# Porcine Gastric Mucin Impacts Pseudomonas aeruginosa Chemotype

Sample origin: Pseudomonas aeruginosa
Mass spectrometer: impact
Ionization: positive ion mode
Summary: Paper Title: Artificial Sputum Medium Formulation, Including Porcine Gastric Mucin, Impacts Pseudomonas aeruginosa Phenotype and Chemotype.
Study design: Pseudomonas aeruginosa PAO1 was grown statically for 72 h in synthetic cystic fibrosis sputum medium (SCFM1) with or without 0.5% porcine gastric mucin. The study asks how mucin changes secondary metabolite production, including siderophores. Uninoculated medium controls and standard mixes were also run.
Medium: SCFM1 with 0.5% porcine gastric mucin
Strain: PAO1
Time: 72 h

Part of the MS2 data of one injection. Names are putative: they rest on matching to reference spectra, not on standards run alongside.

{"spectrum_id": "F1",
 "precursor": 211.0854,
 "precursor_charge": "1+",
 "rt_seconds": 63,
 "peaks": {"90.902": 4,"166.068": 2,"168.067": [100, "C11H8N2+•"],"169.071": 15,"181.074": 5,"183.092": [29, "C12H11N2+"],"193.073": 2,"196.063": [29, "C12H8N2O+•"],"198.073": 3,"211.086": [37, "C13H11N2O+ precursor"]}}
Assignment: [M+H]+ of Pyocyanin (C13H10N2O); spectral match. Cn1c2cccc(=O)c-2nc2ccccc21

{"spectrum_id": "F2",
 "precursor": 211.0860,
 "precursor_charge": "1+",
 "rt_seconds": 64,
 "peaks": {"167.058": 2,"168.067": [100, "C11H8N2+•"],"183.091": [24, "C12H11N2+"],"193.073": 3,"196.063": [32, "C12H8N2O+•"],"211.086": [33, "C13H11N2O+ precursor"]}}
Assignment: C13H10N2O, seen as [M+H]+. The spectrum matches Pyocyanin, Cn1c2cccc(=O)c-2nc2ccccc21 (MSI level 2).

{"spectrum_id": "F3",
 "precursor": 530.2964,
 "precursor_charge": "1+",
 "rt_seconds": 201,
 "peaks": {"70.063": 3,"120.077": [6, "C3H10N3O2+"],"127.084": 21,"132.103": 3,"155.082": 29,"183.143": 3,"209.146": 3,"217.131": 5,"229.154": [100, "C11H21N2O3+"],"256.140": [5, "C10H18N5O3+"],"263.085": 3,"285.093": 3,"293.025": 3,"302.146": [6, "C11H20N5O5+"],"303.159": 3,"376.224": 7,"399.193": 3,"475.723": 3}}
Assignment: Ion C27H40N5O6+, likely [M+H]+ of C27H39N5O6; structure open.
Possible structures for C27H39N5O6 [M+H]+ (probability): CCC(C)C(NC(=O)C1CCCN1C(=O)C(Cc1ccccc1)NC(=O)C1CCCN1C(=O)CN)C(=O)O, p=0.49; CC(C)CC(NC(=O)C1CCCN1C(=O)C(Cc1ccccc1)NC(=O)C1CCCN1C(=O)CN)C(=O)O, p=0.21; something else, p=0.30

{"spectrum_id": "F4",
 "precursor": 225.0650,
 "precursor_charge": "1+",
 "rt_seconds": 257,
 "peaks": {"128.048": [2, "C9H6N+"],"152.048": [12, "C11H6N+"],"153.045": 5,"179.060": [100, "C12H7N2+"],"180.062": 13,"207.055": [21, "C13H7N2O+"]}}
Assignment: C13H8N2O2, seen as [M+H]+. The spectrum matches phenazine-1-carboxylic acid, O=C(O)c1cccc2nc3ccccc3nc12 (MSI level 2).

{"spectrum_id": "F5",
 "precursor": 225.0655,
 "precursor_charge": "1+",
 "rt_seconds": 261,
 "peaks": {"152.049": [12, "C11H6N+"],"153.045": 9,"179.060": [100, "C12H7N2+"],"180.063": 12,"207.055": [14, "C13H7N2O+"],"208.059": 2}}
Assignment: Neutral formula C13H8N2O2 ([M+H]+); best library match phenazine-1-carboxylic acid, SMILES c12nc3ccccc3nc1cccc2C(=O)O.

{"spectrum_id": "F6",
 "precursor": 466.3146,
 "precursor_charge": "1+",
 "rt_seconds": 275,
 "peaks": {"147.116": [7, "C11H15+"],"158.080": [17, "C7H12NO3+"],"159.116": [10, "C12H15+"],"199.147": [16, "C15H19+"],"209.131": [21, "C16H17+"],"211.147": [13, "C16H19+"],"213.163": [23, "C16H21+"],"225.163": [8, "C17H21+"],"227.142": [20, "C16H19O+"],"229.158": [7, "C16H21O+"],"241.194": [8, "C18H25+"],"319.242": [38, "C24H31+"],"320.246": 8,"337.251": [71, "C24H33O+"],"338.255": 20,"412.285": [100, "C26H38NO3+"],"413.288": 30,"430.296": [9, "C26H40NO4+"]}}
Assignment: Level 3: C26H43NO6 | [M+H]+ | glycocholic acid or isomer | CC(CCC(=O)NCC(=O)O)C1CCC2C3C(O)CC4CC(O)CCC4(C)C3CC(O)C12C The isomer glycohyocholic acid (CC(CCC(=O)NCC(=O)O)C1CCC2C3C(O)C(O)C4CC(O)CCC4(C)C3CCC12C) fits about as well.

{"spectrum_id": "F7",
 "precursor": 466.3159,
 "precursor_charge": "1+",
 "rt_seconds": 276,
 "peaks": {"76.038": 10,"145.101": [9, "C11H13+"],"147.116": [10, "C11H15+"],"158.080": [29, "C7H12NO3+ (*C(C)CCC(=O)NCC(=O)O)"],"159.117": [16, "C12H15+"],"185.132": [9, "C14H17+"],"199.148": [17, "C15H19+"],"209.131": [28, "C16H17+"],"211.147": [12, "C16H19+"],"213.163": [25, "C16H21+"],"227.142": [32, "C16H19O+"],"241.193": [9, "C18H25+"],"319.241": [38, "C24H31+"],"320.245": 12,"337.252": [77, "C24H33O+"],"412.284": [100, "C26H38NO3+"],"413.287": 23,"430.296": [9, "C26H40NO4+"]}}
Assignment: [M+H]+ of glycocholic acid (C26H43NO6); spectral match. CC(CCC(=O)NCC(=O)O)C1CCC2C3C(O)CC4CC(O)CCC4(C)C3CC(O)C12C

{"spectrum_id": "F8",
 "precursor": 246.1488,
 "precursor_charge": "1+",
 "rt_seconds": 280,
 "peaks": {"116.049": [7, "C8H6N+"],"121.105": 2,"130.064": [11, "C9H8N+"],"144.043": [11, "C9H6NO+"],"159.067": [100, "C10H9NO+•"],"162.054": [23, "C9H8NO2+"],"172.074": 26,"175.064": 5,"186.091": [48, "C12H12NO+"],"200.105": [5, "C13H14NO+"],"214.119": 3,"228.137": 2,"246.148": [32, "C15H20NO2+ precursor"]}}
Assignment: Ion C15H20NO2+, likely [M+H]+ of C15H19NO2; structure open. Class: Quinolines and derivatives.
Possible structures for C15H19NO2 [M+H]+ (probability): 2-hexyl-1-hydroxyquinolin-4-one, CCCCCCc1cc(=O)c2ccccc2n1O, p=0.47; something else, p=0.53

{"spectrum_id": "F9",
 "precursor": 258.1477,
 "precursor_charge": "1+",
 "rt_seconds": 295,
 "peaks": {"84.959": 11,"130.064": [6, "C9H8N+"],"132.042": 13,"145.049": 14,"156.080": [10, "C11H10N+"],"158.059": [32, "C10H8NO+"],"159.067": [36, "C10H9NO+•"],"170.062": 6,"172.075": [19, "C11H10NO+"],"175.062": [10, "C10H9NO2+•"],"184.075": [100, "C12H10NO+"],"185.080": 20,"188.064": 6,"196.072": 10,"198.090": [77, "C13H12NO+"],"199.094": 12,"212.106": [20, "C14H14NO+"],"258.149": [23, "C16H20NO2+ precursor"]}}
Assignment: Level 4: C16H19NO2 | [M+H]+.

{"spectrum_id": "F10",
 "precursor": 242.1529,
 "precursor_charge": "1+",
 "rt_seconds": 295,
 "peaks": {"84.959": 6,"101.949": 3,"105.031": 3,"117.074": 3,"120.045": 5,"130.063": 8,"145.051": 3,"159.068": [100, "C10H9NO+•"],"168.081": 3,"170.059": 2,"172.074": 25,"180.077": 2,"184.075": [22, "C12H10NO+"],"186.091": [5, "C12H12NO+"],"198.090": [18, "C13H12NO+"],"201.112": 2,"242.154": [23, "C16H20NO+ precursor"]}}
Assignment: Ion formula C16H20NO+; adduct and structure open.

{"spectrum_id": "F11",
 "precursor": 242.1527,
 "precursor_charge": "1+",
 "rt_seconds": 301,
 "peaks": {"130.064": [3, "C9H8N+"],"159.067": [34, "C10H9NO+•"],"160.071": 5,"168.080": 13,"172.075": [16, "C11H10NO+"],"184.075": [100, "C12H10NO+"],"198.090": [7, "C13H12NO+"],"242.154": [31, "C16H20NO+ precursor"]}}
Assignment: Formula C16H19NO, ion [M+H]+. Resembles 2-(hept-2-en-1-yl)quinolin-4(1H)-one (CCCCC=CCc1cc(=O)c2ccccc2[nH]1) but not peak for peak; possibly an isomer.

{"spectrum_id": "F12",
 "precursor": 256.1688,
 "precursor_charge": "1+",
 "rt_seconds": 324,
 "peaks": {"82.063": 4,"97.991": 9,"128.058": 3,"130.066": [5, "C9H8N+"],"145.048": 3,"151.108": 3,"158.059": [9, "C10H8NO+"],"159.067": [100, "C10H9NO+•"],"160.070": 10,"161.075": 5,"163.145": 4,"172.074": 25,"173.079": 8,"184.070": 5,"198.092": [25, "C13H12NO+"],"207.138": 5,"226.121": 3,"256.171": [18, "C17H22NO+ precursor"]}}
Assignment: Ion formula C17H22NO+; adduct and structure open.

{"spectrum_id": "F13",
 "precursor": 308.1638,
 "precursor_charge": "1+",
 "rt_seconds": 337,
 "peaks": {"145.053": 6,"158.060": [7, "C10H8NO+"],"159.071": 8,"172.078": 4,"183.067": [13, "C12H9NO+•"],"196.074": [20, "C13H10NO+"],"198.087": 5,"209.083": [64, "C14H11NO+•"],"222.090": [59, "C15H12NO+"],"234.089": 12,"236.107": [8, "C16H14NO+"],"237.116": 10,"250.085": [34, "C16H12NO2+"],"251.095": 44,"252.098": 10,"265.105": 5,"280.170": [9, "C19H22NO+"],"308.164": [100, "C20H22NO2+ precursor"]}}
Assignment: Ion C20H22NO2+, likely [M+H]+ of C20H21NO2; structure open.

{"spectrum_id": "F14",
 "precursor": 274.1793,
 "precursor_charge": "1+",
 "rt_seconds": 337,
 "peaks": {"100.075": 2,"130.063": 7,"144.044": 10,"158.059": [11, "C10H8NO+"],"159.067": [100, "C10H9NO+•"],"162.053": 10,"172.074": [22, "C11H10NO+"],"175.064": 3,"186.090": [29, "C12H12NO+"],"200.107": 3,"228.138": 3,"270.184": 3,"271.184": 6,"274.178": [52, "C17H24NO2+ precursor"]}}
Assignment: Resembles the [M+H]+ spectrum of 2-Nonylquinolin-4(1h)-One (CCCCCCCCCc1cc(=O)c2ccccc2[nH]1, m/z 272.2009); the precursor differs by +O -CH2. (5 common, 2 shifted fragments) Formula C17H23NO2, [M+H]+. The formula is firmer than the structure.

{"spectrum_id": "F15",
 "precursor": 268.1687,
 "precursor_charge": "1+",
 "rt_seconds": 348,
 "peaks": {"130.064": [5, "C9H8N+"],"145.052": [17, "C9H7NO+•"],"146.057": 3,"154.066": 4,"156.081": 4,"158.061": [8, "C10H8NO+"],"159.067": [50, "C10H9NO+•"],"160.071": 8,"172.075": [9, "C11H10NO+"],"183.068": [45, "C12H9NO+•"],"184.075": [31, "C12H10NO+"],"196.075": [32, "C13H10NO+"],"198.090": [8, "C13H12NO+"],"210.091": [100, "C14H12NO+"],"211.097": 35,"224.106": [9, "C15H14NO+"],"225.113": 4,"268.170": [55, "C18H22NO+ precursor"]}}
Assignment: Formula C18H21NO ([M+H]+), rings plus double bonds: 9. No structure assigned.

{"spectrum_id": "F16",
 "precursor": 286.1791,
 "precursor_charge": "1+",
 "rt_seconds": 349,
 "peaks": {"83.084": 9,"144.043": [30, "C9H6NO+"],"146.060": [15, "C9H8NO+"],"156.082": 12,"158.059": [65, "C10H8NO+"],"162.054": [13, "C9H8NO2+"],"172.076": [42, "C11H10NO+"],"174.054": [9, "C10H8NO2+"],"175.061": 18,"184.075": [92, "C12H10NO+"],"185.081": 31,"186.053": [14, "C11H8NO2+"],"198.091": [100, "C13H12NO+"],"202.084": 10,"212.108": [19, "C14H14NO+"],"226.123": [13, "C15H16NO+"],"240.139": [9, "C16H18NO+"],"286.179": [98, "C18H24NO2+ precursor"]}}
Assignment: Formula only (level 4): C18H23NO2, [M+H]+.

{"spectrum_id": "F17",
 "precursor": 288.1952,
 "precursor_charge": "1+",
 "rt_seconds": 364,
 "peaks": {"116.050": 3,"130.065": [5, "C9H8N+"],"144.044": [9, "C9H6NO+"],"158.060": [13, "C10H8NO+"],"159.068": [100, "C10H9NO+•"],"160.071": 17,"162.055": [13, "C9H8NO2+"],"172.075": [25, "C11H10NO+"],"175.061": 7,"176.068": 3,"184.077": 2,"186.090": [30, "C12H12NO+"],"200.108": 2,"214.122": [5, "C14H16NO+"],"270.185": [2, "C18H24NO+"],"288.196": [89, "C18H26NO2+ precursor"]}}
Assignment: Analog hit: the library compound | CCCCCCCCCc1c(C)c(O)c2ccccc2[n+]1[O-] | [M+H]+ | delta -14.0157 | -CH2. 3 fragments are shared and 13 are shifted. Likely C18H25NO2, observed as [M+H]+. Likely change: one CH2 fewer (demethylated form or lower homolog). The link is tentative.

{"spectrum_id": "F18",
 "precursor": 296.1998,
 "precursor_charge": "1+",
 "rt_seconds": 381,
 "peaks": {"159.067": [51, "C10H9NO+•"],"160.072": 8,"168.080": [13, "C12H10N+"],"169.084": 2,"172.075": [22, "C11H10NO+"],"173.080": 8,"184.075": [100, "C12H10NO+"],"185.082": [66, "C12H11NO+•"],"198.092": 4,"296.199": [13, "C20H26NO+ precursor"]}}
Assignment: Formula only (level 4): ion C20H26NO+; adduct uncertain.

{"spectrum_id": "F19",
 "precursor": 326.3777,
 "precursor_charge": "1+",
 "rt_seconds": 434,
 "peaks": {"95.084": 1,"115.959": 1,"136.088": 1,"145.023": 1,"159.068": 8,"172.074": 11,"184.206": [5, "C12H26N+"],"186.221": [39, "C12H28N+"],"193.191": 1,"198.092": 2,"209.025": 1,"244.893": 1,"251.970": 1,"324.239": 2,"326.378": [100, "C22H48N+ precursor"]}}
Assignment: Didecyl-dimethylammonium, CCCCCCCCCC[N+](C)(C)CCCCCCCCCC or a close isomer (C22H48N, [M]+).
Possible structures for C22H48N [M]+ (probability): Didecyl-dimethylammonium, CCCCCCCCCC[N+](C)(C)CCCCCCCCCC, p=0.95; something else, p=0.05

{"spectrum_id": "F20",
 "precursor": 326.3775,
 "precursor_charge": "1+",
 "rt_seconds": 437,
 "peaks": {"69.069": 2,"159.068": 6,"172.076": 5,"184.205": [4, "C12H26N+"],"186.221": [44, "C12H28N+"],"187.224": 9,"326.378": [100, "C22H48N+ precursor"]}}
Assignment: Didecyl-dimethylammonium, CCCCCCCCCC[N+](C)(C)CCCCCCCCCC or a close isomer (C22H48N, [M]+).
Possible structures for C22H48N [M]+ (probability): Didecyl-dimethylammonium, CCCCCCCCCC[N+](C)(C)CCCCCCCCCC, p=0.97; something else, p=0.03

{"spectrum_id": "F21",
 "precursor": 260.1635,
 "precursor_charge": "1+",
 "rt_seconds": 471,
 "peaks": {"84.958": 2,"120.043": 5,"130.065": [4, "C9H8N+"],"137.047": 12,"147.067": [18, "C9H9NO+•"],"152.069": 8,"161.051": 3,"175.062": [100, "C10H9NO2+•"],"188.070": [14, "C11H10NO2+"],"260.165": [88, "C16H22NO2+ precursor"]}}
Assignment: C16H21NO2, [M+H]+: 2-heptyl-3-hydroxy-4(1H)-Quinolone or an isomer (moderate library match). CCCCCCCc1[nH]c2ccccc2c(=O)c1O

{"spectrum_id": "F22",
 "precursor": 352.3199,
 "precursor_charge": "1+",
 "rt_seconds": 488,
 "peaks": {"69.070": [28, "C5H9+"],"79.054": [36, "C6H7+"],"83.084": 27,"91.054": [22, "C7H7+"],"95.085": [100, "C7H11+"],"107.084": 25,"109.101": [64, "C8H13+"],"111.080": [30, "C7H11O+"],"123.115": 21,"133.105": 21,"135.115": 21,"142.158": 71,"156.173": [28, "C10H22N+"],"159.068": 21,"172.076": 45,"186.090": 24,"196.167": 23,"210.185": [38, "C13H24NO+"]}}
Assignment: Ion formula C22H42NO2+; adduct and structure open.

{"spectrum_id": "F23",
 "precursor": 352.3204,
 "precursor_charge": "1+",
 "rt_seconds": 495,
 "peaks": {"81.069": [86, "C6H9+"],"83.084": 15,"93.069": [24, "C7H9+"],"95.085": [100, "C7H11+"],"107.084": 28,"109.100": 59,"121.100": 18,"123.114": 15,"133.099": 24,"141.128": 20,"153.126": [22, "C10H17O+"],"161.131": 19,"169.157": [15, "C11H21O+"],"172.075": 21,"195.171": 20,"267.163": 16,"317.283": [17, "C22H37O+"],"335.294": [22, "C22H39O2+"]}}
Assignment: Ion formula C22H42NO2+; adduct and structure open.

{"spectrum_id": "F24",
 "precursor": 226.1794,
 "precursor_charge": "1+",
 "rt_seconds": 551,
 "peaks": {"67.052": 22,"69.069": [19, "C5H9+"],"72.043": 14,"79.053": [47, "C6H7+"],"81.069": [51, "C6H9+"],"86.058": 12,"91.053": 80,"93.068": 21,"95.085": [100, "C7H11+"],"105.069": [18, "C8H9+"],"107.086": [32, "C8H11+"],"109.100": [22, "C8H13+"],"119.085": [18, "C9H11+"],"121.101": [11, "C9H13+"],"131.085": [62, "C10H11+"],"145.103": 18,"149.134": 18,"179.057": 17}}
Assignment: Ion formula C13H24NO2+; adduct and structure open.

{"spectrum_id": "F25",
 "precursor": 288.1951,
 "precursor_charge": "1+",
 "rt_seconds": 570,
 "peaks": {"83.085": 3,"85.028": 3,"104.050": 3,"126.967": 3,"130.065": 3,"147.067": 7,"162.052": 5,"175.062": [99, "C10H9NO2+•"],"186.055": 22,"188.071": [26, "C11H10NO2+"],"194.880": 3,"200.068": 3,"210.222": 3,"214.088": 3,"232.871": 4,"284.291": 5,"286.182": 13,"288.195": [100, "C18H26NO2+ precursor"]}}
Assignment: Ion formula C18H26NO2+; adduct and structure open.

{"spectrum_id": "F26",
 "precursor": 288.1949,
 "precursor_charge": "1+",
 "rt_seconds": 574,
 "peaks": {"86.056": 3,"129.026": 3,"130.065": [5, "C9H8N+"],"136.112": 3,"142.064": 4,"147.067": [14, "C9H9NO+•"],"156.081": [4, "C11H10N+"],"162.906": 4,"174.055": [10, "C10H8NO2+"],"175.062": [76, "C10H9NO2+•"],"186.055": 16,"188.070": [15, "C11H10NO2+"],"200.068": 5,"202.083": 8,"240.174": [3, "C17H22N+"],"284.290": 7,"286.182": 25,"288.195": [100, "C18H26NO2+ precursor"]}}
Assignment: Ion formula C18H26NO2+; adduct and structure open.

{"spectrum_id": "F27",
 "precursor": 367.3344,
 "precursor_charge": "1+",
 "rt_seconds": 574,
 "peaks": {"81.070": [38, "C6H9+"],"91.053": 31,"95.085": [46, "C7H11+"],"107.086": [18, "C8H11+"],"109.100": [20, "C8H13+"],"119.084": 43,"133.100": [61, "C10H13+"],"143.083": 18,"145.101": [100, "C11H13+"],"147.116": [49, "C11H15+"],"159.116": [67, "C12H15+"],"173.130": 23,"185.041": 43,"213.162": [17, "C16H21+"],"227.177": 19,"294.054": 68,"324.326": 26,"367.335": [22, "C27H43+ precursor"]}}
Assignment: Ion formula C27H43+; adduct and structure open.

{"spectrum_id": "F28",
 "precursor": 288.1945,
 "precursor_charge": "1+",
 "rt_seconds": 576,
 "peaks": {"104.050": 2,"146.060": [9, "C9H8NO+"],"175.062": [69, "C10H9NO2+•"],"177.144": 2,"183.168": 2,"186.054": 35,"188.070": [15, "C11H10NO2+"],"202.082": 6,"214.088": 5,"233.197": 2,"284.328": 5,"285.297": 2,"286.180": 22,"288.195": [100, "C18H26NO2+ precursor"]}}
Assignment: Ion formula C18H26NO2+; adduct and structure open.

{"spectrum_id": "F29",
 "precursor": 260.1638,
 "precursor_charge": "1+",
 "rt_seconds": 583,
 "peaks": {"104.048": 2,"130.065": [2, "C9H8N+"],"133.051": 3,"147.067": [13, "C9H9NO+•"],"158.061": 2,"175.062": [90, "C10H9NO2+•"],"186.055": 3,"188.069": [11, "C11H10NO2+ (*CCc1[nH]c2ccccc2c(=O)c1O)"],"200.106": [2, "C13H14NO+"],"260.164": [100, "C16H22NO2+ precursor"]}}
Assignment: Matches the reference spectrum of 2-heptyl-3-hydroxy-4(1H)-Quinolone. Formula C16H21NO2, ion [M+H]+, structure CCCCCCCc1[nH]c2ccccc2c(=O)c1O.
